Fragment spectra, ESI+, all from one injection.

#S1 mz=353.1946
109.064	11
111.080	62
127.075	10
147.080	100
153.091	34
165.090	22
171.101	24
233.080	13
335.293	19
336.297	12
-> Likely formula C19H28O6 ([M+H]+, ion C19H29O6+). Retention 480 s.
Assigned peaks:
171.101 = C9H15O3+
165.090 = C10H13O2+
153.091 = C9H13O2+
147.080 = C10H11O+
127.075 = C7H11O2+
111.080 = C7H11O+
109.064 = C7H9O+

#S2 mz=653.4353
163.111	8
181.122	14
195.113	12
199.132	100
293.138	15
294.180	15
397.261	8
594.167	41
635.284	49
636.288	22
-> Composition C35H61N2O9+; not identified further. This ion alone may not settle the call. Retention 475 s.
Assigned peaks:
294.180 = C17H26O4+•
293.138 = C16H21O5+
199.132 = C11H19O3+
195.113 = C10H15N2O2+
181.122 = C11H17O2+
163.111 = C11H15O+

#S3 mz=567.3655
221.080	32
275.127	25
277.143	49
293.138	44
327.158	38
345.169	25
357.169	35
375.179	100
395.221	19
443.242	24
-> Composition C35H51O6+; not identified further. Retention 474 s.
Assigned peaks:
443.242 = C26H35O6+
395.221 = C25H31O4+
375.179 = C21H27O6+
357.169 = C21H25O5+
345.169 = C20H25O5+
327.158 = C20H23O4+
293.138 = C16H21O5+
277.143 = C16H21O4+
275.127 = C16H19O4+
221.080 = C12H13O4+

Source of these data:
Source given for the study: soil microbial community
Instrument: LTQ Orbitrap Velos Pro
Time: 90 min after wet-up
Treatment: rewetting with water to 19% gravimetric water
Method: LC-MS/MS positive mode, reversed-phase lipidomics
Material: arid grassland soil
Data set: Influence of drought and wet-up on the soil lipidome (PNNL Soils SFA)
Tags: soil lipidomics, drought, wet-up
